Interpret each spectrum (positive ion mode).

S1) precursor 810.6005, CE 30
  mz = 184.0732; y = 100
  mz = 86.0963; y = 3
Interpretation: C46H85NO8P+; most likely C46H84NO8P as [M+H]+. No structure assigned. Class: Glycerophospholipids. It comes off at 12.8 min.
Peak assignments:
- 184.0732 = C5H15NO4P+

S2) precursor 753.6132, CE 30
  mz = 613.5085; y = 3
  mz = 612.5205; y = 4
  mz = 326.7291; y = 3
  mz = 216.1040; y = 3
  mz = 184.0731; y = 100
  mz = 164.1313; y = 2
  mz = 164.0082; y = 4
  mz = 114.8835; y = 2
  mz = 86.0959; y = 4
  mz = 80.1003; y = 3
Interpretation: Not annotated. It comes off at 12.7 min.

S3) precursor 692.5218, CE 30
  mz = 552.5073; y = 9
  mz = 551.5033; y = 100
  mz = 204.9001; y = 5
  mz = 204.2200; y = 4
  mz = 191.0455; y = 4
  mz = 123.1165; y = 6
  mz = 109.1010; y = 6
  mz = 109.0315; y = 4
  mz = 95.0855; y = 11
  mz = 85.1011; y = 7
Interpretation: [M+H]+ of PE 32:0, C37H74NO8P (rule-based lipid annotation). It comes off at 13.3 min.
Peak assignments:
- 551.5033 = C35H67O4+ (C2H8NO4P lost)
- 191.0455 = C7H12O4P+
- 123.1165 = C9H15+
- 109.1010 = C8H13+
- 95.0855 = C7H11+
- 85.1011 = C6H13+

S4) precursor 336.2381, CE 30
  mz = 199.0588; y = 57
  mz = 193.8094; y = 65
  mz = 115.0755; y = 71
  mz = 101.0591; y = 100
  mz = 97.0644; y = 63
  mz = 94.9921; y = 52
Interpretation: Ion formula C16H34NO6+; adduct and structure open. It comes off at 13.5 min.
Peak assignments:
- 115.0755 = C6H11O2+
- 101.0591 = C5H9O2+
- 97.0644 = C6H9O+

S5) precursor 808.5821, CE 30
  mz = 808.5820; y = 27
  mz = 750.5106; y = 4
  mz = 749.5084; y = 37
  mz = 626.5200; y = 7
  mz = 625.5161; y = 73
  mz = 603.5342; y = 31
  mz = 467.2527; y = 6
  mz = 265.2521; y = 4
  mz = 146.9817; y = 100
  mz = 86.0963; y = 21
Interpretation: Ion formula C44H84NNaO8P+; adduct and structure open. Class: Glycerophospholipids. It comes off at 13.3 min.
Peak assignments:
- 808.5820 = C44H84NNaO8P+ precursor
- 749.5084 = C41H75NaO8P+ (C3H9N lost)
- 603.5342 = C39H71O4+
- 467.2527 = C23H41NaO6P+
- 146.9817 = C2H5NaO4P+
- 86.0963 = C5H12N+

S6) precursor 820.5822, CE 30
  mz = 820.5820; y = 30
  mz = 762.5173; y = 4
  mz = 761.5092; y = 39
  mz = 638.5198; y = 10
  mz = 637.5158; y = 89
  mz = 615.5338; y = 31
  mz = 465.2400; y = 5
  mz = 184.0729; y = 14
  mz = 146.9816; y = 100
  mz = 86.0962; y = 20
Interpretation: Ion formula probably C45H84NNaO8P+. It comes off at 13.1 min.
Peak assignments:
- 820.5820 = C45H84NNaO8P+ precursor
- 761.5092 = C42H75NaO8P+ (C3H9N lost)
- 615.5338 = C40H71O4+
- 146.9816 = C2H5NaO4P+
- 86.0962 = C5H12N+

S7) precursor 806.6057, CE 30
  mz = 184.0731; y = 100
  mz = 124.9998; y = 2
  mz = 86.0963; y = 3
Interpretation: Ion formula C47H85NO7P+; adduct and structure open. Class: Glycerophospholipids. It comes off at 12.6 min.
Peak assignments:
- 184.0731 = C5H15NO4P+

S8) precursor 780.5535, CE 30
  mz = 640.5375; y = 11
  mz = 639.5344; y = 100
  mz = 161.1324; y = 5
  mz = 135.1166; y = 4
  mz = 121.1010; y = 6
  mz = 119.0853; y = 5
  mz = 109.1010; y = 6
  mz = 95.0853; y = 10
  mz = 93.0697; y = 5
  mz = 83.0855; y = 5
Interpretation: Level 3: PE 39:5 | C44H78NO8P | [M+H]+. It comes off at 12.8 min.
Peak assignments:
- 639.5344 = C42H71O4+ (C2H8NO4P lost)
- 161.1324 = C12H17+
- 135.1166 = C10H15+
- 121.1010 = C9H13+
- 119.0853 = C9H11+
- 109.1010 = C8H13+
- 95.0853 = C7H11+
- 93.0697 = C7H9+
- 83.0855 = C6H11+

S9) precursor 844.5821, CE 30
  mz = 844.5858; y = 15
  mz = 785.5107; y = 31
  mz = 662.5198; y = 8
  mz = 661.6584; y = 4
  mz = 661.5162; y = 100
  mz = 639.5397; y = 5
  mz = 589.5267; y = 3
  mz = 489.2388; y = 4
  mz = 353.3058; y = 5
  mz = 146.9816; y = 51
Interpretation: C47H84NNaO8P+; most likely C47H84NO8P as [M+Na]+. No structure assigned. Class: Glycerophospholipids. It comes off at 12.7 min.
Peak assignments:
- 844.5858 = C47H84NNaO8P+ precursor
- 146.9816 = C2H5NaO4P+

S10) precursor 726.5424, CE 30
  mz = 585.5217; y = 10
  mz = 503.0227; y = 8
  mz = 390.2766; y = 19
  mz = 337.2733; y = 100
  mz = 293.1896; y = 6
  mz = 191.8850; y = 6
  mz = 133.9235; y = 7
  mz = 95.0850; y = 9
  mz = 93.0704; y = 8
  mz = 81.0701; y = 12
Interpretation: C41H77NO7P+; most likely C41H76NO7P as [M+H]+. No structure assigned. Class: Glycerophospholipids. It comes off at 13.3 min.
Peak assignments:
- 585.5217 = C39H69O3+ (C2H8NO4P lost)
- 390.2766 = C20H41NO4P+
- 337.2733 = C21H37O3+
- 293.1896 = C21H25O+
- 95.0850 = C7H11+
- 93.0704 = C7H9+
- 81.0701 = C6H9+

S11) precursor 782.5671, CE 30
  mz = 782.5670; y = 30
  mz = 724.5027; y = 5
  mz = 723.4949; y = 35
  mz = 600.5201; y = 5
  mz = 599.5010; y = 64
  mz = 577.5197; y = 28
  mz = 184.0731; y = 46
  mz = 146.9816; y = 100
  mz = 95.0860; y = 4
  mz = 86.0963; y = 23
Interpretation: [M+Na]+ of PC 34:1, C42H82NO8P. It comes off at 13.0 min.
Peak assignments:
- 782.5670 = C42H82NNaO8P+ precursor
- 577.5197 = C37H69O4+
- 146.9816 = C2H5NaO4P+
- 86.0963 = C5H12N+

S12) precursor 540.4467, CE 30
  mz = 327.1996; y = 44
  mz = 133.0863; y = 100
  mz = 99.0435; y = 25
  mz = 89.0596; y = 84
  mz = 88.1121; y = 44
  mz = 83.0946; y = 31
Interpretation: Ion formula C28H62NO8+; adduct and structure open. Class: Organooxygen compounds. It comes off at 13.6 min.
Peak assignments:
- 99.0435 = C5H7O2+

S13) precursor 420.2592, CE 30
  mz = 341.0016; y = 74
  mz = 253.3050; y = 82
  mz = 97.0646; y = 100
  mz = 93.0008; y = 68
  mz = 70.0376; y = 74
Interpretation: Unassigned. It comes off at 12.7 min.

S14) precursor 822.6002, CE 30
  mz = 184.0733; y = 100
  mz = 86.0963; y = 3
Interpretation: Ion formula probably C47H85NO8P+. It comes off at 12.8 min.
Peak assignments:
- 184.0733 = C5H15NO4P+

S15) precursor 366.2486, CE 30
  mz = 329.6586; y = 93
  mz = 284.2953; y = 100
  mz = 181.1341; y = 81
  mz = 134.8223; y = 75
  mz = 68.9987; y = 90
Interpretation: No confident match or formula. It comes off at 12.8 min.

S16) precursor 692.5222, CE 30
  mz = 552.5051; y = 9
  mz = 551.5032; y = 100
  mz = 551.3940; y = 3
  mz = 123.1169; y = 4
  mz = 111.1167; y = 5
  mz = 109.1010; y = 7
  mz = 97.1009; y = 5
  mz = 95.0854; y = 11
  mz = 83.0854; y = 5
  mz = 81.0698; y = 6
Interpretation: [M+H]+ of PE 32:0, C37H74NO8P (rule-based lipid annotation). It comes off at 12.9 min.
Peak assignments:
- 551.5032 = C35H67O4+ (C2H8NO4P lost)
- 123.1169 = C9H15+
- 111.1167 = C8H15+
- 109.1010 = C8H13+
- 97.1009 = C7H13+
- 95.0854 = C7H11+
- 83.0854 = C6H11+
- 81.0698 = C6H9+

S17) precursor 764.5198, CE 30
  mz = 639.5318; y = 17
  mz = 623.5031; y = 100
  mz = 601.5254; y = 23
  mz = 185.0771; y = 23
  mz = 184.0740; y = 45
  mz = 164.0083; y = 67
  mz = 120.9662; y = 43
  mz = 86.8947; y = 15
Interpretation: Ion formula C41H76NNaO8P+; adduct and structure open. Class: Glycerophospholipids. It comes off at 13.3 min.
Peak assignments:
- 623.5031 = C37H70NO4P+•
- 184.0740 = C5H15NO4P+
- 164.0083 = C2H8NNaO4P+

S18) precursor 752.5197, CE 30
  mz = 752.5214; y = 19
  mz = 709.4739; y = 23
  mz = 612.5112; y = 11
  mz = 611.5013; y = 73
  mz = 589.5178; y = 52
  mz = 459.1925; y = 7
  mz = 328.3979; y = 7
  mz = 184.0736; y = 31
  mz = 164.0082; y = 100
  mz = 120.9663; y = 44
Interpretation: Ion formula C40H76NNaO8P+; adduct and structure open. Class: Glycerophospholipids. It comes off at 12.9 min.
Peak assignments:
- 752.5214 = C40H76NNaO8P+ precursor
- 612.5112 = C36H71NO4P+ (C4H5NaO4 lost)
- 589.5178 = C38H69O4+ (C2H7NNaO4P lost)
- 164.0082 = C2H8NNaO4P+

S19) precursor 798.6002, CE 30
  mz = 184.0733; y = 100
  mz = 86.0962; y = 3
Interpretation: Ion formula probably C45H85NO8P+. It comes off at 13.0 min.
Peak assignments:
- 184.0733 = C5H15NO4P+

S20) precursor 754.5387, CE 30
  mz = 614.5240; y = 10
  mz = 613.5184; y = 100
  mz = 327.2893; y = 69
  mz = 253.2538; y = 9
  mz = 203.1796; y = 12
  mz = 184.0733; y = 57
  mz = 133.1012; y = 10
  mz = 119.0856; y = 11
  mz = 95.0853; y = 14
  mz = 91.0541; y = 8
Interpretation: Ion formula C42H77NO8P+; adduct and structure open. Class: Glycerophospholipids. It comes off at 12.9 min.
Peak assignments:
- 613.5184 = C40H69O4+ (C2H8NO4P lost)
- 327.2893 = C20H39O3+
- 203.1796 = C15H23+
- 184.0733 = C5H15NO4P+
- 133.1012 = C10H13+
- 119.0856 = C9H11+
- 95.0853 = C7H11+
- 91.0541 = C7H7+

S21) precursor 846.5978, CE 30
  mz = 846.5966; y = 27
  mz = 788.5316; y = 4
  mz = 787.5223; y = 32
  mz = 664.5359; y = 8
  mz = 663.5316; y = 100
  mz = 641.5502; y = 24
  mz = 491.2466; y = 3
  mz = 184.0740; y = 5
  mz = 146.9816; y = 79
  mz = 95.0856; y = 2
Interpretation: Ion formula probably C47H86NNaO8P+. It comes off at 13.7 min.
Peak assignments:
- 846.5966 = C47H86NNaO8P+ precursor
- 787.5223 = C44H77NaO8P+ (C3H9N lost)
- 641.5502 = C42H73O4+
- 184.0740 = C5H15NO4P+
- 146.9816 = C2H5NaO4P+

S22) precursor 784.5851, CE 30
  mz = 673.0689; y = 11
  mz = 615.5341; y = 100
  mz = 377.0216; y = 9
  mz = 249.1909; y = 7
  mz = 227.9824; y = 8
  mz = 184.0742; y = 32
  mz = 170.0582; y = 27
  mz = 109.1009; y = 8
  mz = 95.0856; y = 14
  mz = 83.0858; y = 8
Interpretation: C44H83NO8P+; most likely C44H82NO8P as [M+H]+. No structure assigned. Class: Glycerophospholipids. It comes off at 13.5 min.
Peak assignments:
- 615.5341 = C40H71O4+ (C4H12NO4P lost)
- 170.0582 = C4H13NO4P+
- 109.1009 = C8H13+
- 95.0856 = C7H11+
- 83.0858 = C6H11+
Chance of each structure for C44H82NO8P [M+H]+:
- 0.10 CCCCCC=CCC=CCCCCCCCC(=O)OCC(COP(=O)(O)OCCN(C)C)OC(=O)CCCCCCCCC=CCCCCCCCC (in silico)
- 0.90 not listed

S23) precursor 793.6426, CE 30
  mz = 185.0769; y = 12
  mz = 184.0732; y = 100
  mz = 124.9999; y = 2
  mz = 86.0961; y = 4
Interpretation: C43H90N2O8P+; most likely C43H86NO8P as [M+NH4]+. No structure assigned. Class: Glycerophospholipids. It comes off at 13.4 min.
Peak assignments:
- 184.0732 = C5H15NO4P+
- 86.0961 = C5H12N+

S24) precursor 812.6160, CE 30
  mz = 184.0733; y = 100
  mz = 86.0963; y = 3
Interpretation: [M+H]+ of PC 38:3, C46H86NO8P. It comes off at 13.7 min.
Peak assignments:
- 184.0733 = C5H15NO4P+

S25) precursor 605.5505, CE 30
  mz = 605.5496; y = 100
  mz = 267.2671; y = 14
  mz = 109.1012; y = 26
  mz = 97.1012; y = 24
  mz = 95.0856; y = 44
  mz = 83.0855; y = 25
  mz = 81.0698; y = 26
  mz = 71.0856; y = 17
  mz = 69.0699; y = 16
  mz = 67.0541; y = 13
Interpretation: Ion formula C39H73O4+; adduct and structure open. Class: Glycerolipids. It comes off at 13.1 min.
Peak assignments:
- 605.5496 = C39H73O4+ precursor
- 267.2671 = C18H35O+
- 109.1012 = C8H13+
- 97.1012 = C7H13+
- 95.0856 = C7H11+
- 83.0855 = C6H11+
- 81.0698 = C6H9+
- 71.0856 = C5H11+
- 69.0699 = C5H9+
- 67.0541 = C5H7+

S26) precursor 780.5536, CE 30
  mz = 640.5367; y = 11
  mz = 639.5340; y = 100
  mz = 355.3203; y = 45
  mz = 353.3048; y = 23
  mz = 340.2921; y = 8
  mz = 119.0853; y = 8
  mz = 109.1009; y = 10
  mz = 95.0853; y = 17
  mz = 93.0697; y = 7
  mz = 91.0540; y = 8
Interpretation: Ion formula C44H79NO8P+; adduct and structure open. Class: Glycerophospholipids. It comes off at 13.5 min.
Peak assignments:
- 639.5340 = C42H71O4+ (C2H8NO4P lost)
- 355.3203 = C22H43O3+
- 353.3048 = C22H41O3+
- 119.0853 = C9H11+
- 109.1009 = C8H13+
- 95.0853 = C7H11+
- 93.0697 = C7H9+
- 91.0540 = C7H7+

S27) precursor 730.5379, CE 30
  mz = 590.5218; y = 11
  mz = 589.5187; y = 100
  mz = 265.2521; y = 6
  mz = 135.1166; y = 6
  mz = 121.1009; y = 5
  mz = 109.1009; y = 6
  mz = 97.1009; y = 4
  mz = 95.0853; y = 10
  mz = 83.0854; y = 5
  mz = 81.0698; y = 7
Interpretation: Lipid: PE 35:2 (C40H76NO8P, [M+H]+). Only the total of carbons and double bonds is known. It comes off at 13.2 min.
Peak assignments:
- 589.5187 = C38H69O4+ (C2H8NO4P lost)
- 265.2521 = C18H33O+
- 135.1166 = C10H15+
- 121.1009 = C9H13+
- 109.1009 = C8H13+
- 97.1009 = C7H13+
- 95.0853 = C7H11+
- 83.0854 = C6H11+
- 81.0698 = C6H9+

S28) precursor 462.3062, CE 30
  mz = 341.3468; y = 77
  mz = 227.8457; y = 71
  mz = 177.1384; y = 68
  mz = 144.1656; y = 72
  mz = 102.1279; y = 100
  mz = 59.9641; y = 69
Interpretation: Unknown. It comes off at 13.2 min.

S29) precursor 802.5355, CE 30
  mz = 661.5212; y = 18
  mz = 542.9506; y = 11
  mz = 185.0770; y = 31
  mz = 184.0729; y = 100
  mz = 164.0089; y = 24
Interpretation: Ion formula C44H78NNaO8P+; adduct and structure open. Class: Glycerophospholipids. This ion alone may not settle the call. It comes off at 12.8 min.
Peak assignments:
- 164.0089 = C2H8NNaO4P+

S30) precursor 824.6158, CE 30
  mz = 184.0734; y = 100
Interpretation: C47H87NO8P+; most likely C47H86NO8P as [M+H]+. No structure assigned. Class: Glycerophospholipids. It comes off at 13.7 min.
Peak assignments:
- 184.0734 = C5H15NO4P+

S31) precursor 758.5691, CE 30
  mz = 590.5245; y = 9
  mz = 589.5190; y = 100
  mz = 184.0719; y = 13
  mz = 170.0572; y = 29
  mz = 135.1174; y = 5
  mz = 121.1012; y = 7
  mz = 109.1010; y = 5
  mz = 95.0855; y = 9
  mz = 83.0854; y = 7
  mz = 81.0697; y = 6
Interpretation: C42H81NO8P+; most likely C42H80NO8P as [M+H]+. No structure assigned. Class: Glycerophospholipids. It comes off at 12.9 min.
Peak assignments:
- 589.5190 = C38H69O4+ (C4H12NO4P lost)
- 184.0719 = C9H12O4+•
- 170.0572 = C4H13NO4P+
- 135.1174 = C10H15+
- 121.1012 = C9H13+
- 109.1010 = C8H13+
- 95.0855 = C7H11+
- 83.0854 = C6H11+
- 81.0697 = C6H9+
Chance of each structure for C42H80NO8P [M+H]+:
- 0.08 CCCCCCCC=CCCCCCCCC(=O)OCC(COP(=O)(O)OCCN(C)C)OC(=O)CCCCCCCC=CCCCCCCCC (in silico)
- 0.04 PE-NMe2(20:2(11Z,14Z)/15:0), CCCCCC=CCC=CCCCCCCCCCC(=O)OCC(COP(=O)(O)OCCN(C)C)OC(=O)CCCCCCCCCCCCCC
- 0.03 CCCCCCCC=CCCCCCCCC(=O)OC(COC(=O)CCCCCCCC=CCCCCCCCC)COP(=O)(O)OCCN(C)C (in silico)
- 0.85 not listed

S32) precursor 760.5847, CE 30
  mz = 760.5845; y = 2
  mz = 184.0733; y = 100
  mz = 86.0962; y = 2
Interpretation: C42H83NO8P+; most likely C42H82NO8P as [M+H]+. No structure assigned. Class: Glycerophospholipids. It comes off at 13.0 min.
Peak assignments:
- 760.5845 = C42H83NO8P+ precursor
- 184.0733 = C5H15NO4P+

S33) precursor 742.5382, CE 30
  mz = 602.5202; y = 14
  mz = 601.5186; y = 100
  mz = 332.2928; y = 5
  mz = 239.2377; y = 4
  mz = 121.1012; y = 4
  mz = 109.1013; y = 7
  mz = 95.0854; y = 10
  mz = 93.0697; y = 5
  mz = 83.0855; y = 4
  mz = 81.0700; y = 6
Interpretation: PE 36:3, C41H76NO8P, [M+H]+; phosphatidylethanolamine by its class-specific fragments. Only the total of carbons and double bonds is known. It comes off at 12.6 min.
Peak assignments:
- 601.5186 = C39H69O4+ (C2H8NO4P lost)
- 121.1012 = C9H13+
- 109.1013 = C8H13+
- 95.0854 = C7H11+
- 93.0697 = C7H9+
- 81.0700 = C6H9+

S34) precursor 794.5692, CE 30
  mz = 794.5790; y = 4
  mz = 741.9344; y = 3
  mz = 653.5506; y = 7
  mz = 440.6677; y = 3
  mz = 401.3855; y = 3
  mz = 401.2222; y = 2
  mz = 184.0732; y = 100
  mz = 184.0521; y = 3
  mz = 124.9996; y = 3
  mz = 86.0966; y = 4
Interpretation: Ion formula C45H81NO8P+; adduct and structure open. Class: Glycerophospholipids. It comes off at 13.6 min.
Peak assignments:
- 653.5506 = C43H73O4+ (C2H8NO4P lost)
- 184.0732 = C5H15NO4P+
- 86.0966 = C5H12N+

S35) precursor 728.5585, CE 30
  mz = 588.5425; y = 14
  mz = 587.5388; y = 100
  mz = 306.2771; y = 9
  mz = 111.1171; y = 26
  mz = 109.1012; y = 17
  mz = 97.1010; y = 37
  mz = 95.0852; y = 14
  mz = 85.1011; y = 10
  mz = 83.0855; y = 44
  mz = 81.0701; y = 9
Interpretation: Ion formula C41H79NO7P+; adduct and structure open. Class: Glycerophospholipids. It comes off at 13.7 min.
Peak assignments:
- 587.5388 = C39H71O3+ (C2H8NO4P lost)
- 111.1171 = C8H15+
- 109.1012 = C8H13+
- 97.1010 = C7H13+
- 95.0852 = C7H11+
- 85.1011 = C6H13+
- 83.0855 = C6H11+
- 81.0701 = C6H9+

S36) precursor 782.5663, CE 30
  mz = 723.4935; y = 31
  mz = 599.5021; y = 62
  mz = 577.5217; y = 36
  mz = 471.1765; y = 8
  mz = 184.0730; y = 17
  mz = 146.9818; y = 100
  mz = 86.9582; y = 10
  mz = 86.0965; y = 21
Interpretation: [M+Na]+ of PC 34:1, C42H82NO8P. It comes off at 12.7 min.
Peak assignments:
- 723.4935 = C39H73NaO8P+ (C3H9N lost)
- 599.5021 = C39H67O4+ (C3H15NNaO4P lost)
- 577.5217 = C40H67NO+•
- 146.9818 = C2H5NaO4P+
- 86.0965 = C5H12N+

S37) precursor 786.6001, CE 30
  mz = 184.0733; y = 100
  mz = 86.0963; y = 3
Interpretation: Ion formula C44H85NO8P+; adduct and structure open. Class: Glycerophospholipids. It comes off at 13.2 min.
Peak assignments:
- 184.0733 = C5H15NO4P+

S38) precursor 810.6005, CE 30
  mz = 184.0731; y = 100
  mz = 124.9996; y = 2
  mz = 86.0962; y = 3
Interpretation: Lipid: PC 38:4 (C46H84NO8P, [M+H]+). Sum composition; the individual chains are not resolved. It comes off at 13.6 min.
Peak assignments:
- 184.0731 = C5H15NO4P+

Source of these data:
Source: Caenorhabditis elegans
MS platform: Thermo Orbitrap ID-X Tribrid
Run details: genotype: osm-8(dr170) mutant; material: whole worms (day 1 adults); time: day 1 adult; medium: NGM plates with OP50, 51 mM NaCl; method: positive mode lipidomics, C18; chromatography: Reversed phase; Thermo Accucore Vanquish C18+ UHPLC (100 x 2.1mm, 1.5um)
Dataset: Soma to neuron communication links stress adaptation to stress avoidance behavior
